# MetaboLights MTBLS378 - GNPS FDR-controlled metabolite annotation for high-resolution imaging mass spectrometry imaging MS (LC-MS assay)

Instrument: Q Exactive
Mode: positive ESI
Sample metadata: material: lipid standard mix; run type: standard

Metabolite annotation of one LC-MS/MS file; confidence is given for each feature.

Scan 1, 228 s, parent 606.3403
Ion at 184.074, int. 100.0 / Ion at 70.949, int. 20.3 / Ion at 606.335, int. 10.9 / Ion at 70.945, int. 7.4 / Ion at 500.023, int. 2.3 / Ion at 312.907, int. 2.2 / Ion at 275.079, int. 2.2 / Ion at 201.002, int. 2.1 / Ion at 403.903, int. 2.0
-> No confident match or formula.

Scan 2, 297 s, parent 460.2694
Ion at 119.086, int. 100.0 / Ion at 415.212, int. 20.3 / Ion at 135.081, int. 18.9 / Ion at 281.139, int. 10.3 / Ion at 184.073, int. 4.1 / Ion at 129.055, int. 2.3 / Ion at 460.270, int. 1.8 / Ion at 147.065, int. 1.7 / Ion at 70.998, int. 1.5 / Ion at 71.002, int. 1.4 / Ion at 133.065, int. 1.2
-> The ion is best explained as C26H38NO6+.
Assigned peaks: 460.270: C26H38NO6+ (precursor); 415.212: C24H31O6+; 281.139: C15H21O5+; 135.081: C9H11O+; 119.086: C9H11+

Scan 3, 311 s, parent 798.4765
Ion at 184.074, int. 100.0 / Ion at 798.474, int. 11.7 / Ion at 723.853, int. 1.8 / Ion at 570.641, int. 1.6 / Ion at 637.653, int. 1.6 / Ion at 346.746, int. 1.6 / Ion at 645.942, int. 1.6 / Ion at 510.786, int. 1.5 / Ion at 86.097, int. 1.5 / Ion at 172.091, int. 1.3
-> No confident match or formula.

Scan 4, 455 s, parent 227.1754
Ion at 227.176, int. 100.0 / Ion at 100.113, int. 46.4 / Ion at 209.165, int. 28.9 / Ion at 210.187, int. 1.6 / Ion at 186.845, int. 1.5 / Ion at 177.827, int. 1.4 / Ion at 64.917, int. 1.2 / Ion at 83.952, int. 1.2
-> Ion formula C12H23N2O2+; adduct and structure open. Estimated probability 0.97.
Assigned peaks: 227.176: C12H23N2O2+ (precursor); 209.165: C12H21N2O+; 100.113: C6H14N+

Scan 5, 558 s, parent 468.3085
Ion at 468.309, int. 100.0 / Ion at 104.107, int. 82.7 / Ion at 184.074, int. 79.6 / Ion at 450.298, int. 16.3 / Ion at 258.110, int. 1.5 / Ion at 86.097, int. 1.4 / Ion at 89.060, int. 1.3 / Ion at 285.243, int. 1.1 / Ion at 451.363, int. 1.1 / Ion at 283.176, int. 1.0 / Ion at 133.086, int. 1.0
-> lysophosphatidylcholine; LPC 14:0; C22H46NO7P; [M+H]+.
Assigned peaks: 468.309: C22H47NO7P+ (precursor); 450.298: C22H45NO6P+; 104.107: C5H14NO+

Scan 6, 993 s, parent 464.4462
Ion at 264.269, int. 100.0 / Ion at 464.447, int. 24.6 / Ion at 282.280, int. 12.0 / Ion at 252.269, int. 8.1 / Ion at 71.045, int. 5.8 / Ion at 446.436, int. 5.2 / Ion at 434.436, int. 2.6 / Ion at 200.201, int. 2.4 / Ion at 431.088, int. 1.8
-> Ion formula C30H58NO2+; adduct and structure open. Estimated probability 0.99.
Assigned peaks: 464.447: C30H58NO2+ (precursor); 446.436: C30H56NO+; 282.280: C18H36NO+; 264.269: C18H34N+; 252.269: C17H34N+

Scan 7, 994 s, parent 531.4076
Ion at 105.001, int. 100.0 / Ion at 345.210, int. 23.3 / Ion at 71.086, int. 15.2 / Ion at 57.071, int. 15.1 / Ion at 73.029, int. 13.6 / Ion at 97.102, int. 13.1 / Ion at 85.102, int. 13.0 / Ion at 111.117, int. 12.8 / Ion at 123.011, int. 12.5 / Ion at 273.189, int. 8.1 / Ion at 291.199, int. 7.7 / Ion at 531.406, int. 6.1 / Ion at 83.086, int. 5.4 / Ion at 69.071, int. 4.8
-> C30H58O5S, [M+H]+, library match (level 2). SMILES CCCCCCCCCCCCOC(=O)CCSCCC(=O)OCCCCCCC(O)CCCCC Chain, branch and double-bond positions are not determined.
Assigned peaks: 531.406: C30H59O5S+ (precursor); 345.210: C18H33O4S+; 291.199: C15H31O3S+; 273.189: C15H29O2S+; 123.011: C3H7O3S+; 111.117: C8H15+; 105.001: C3H5O2S+; 97.102: C7H13+; 85.102: C6H13+; 83.086: C6H11+; 73.029: C3H5O2+; 71.086: C5H11+

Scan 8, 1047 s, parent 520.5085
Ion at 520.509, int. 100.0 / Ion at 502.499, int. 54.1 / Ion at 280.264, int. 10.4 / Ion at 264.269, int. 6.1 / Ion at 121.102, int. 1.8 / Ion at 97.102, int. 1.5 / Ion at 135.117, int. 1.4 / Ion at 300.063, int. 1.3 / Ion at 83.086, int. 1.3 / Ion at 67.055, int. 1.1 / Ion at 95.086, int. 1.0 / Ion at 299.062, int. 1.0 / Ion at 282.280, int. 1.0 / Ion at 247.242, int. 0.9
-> Ion formula C34H66NO2+; adduct and structure open. Estimated probability 0.97.
Assigned peaks: 520.509: C34H66NO2+ (precursor); 502.499: C34H64NO+; 280.264: C18H34NO+; 264.269: C18H34N+
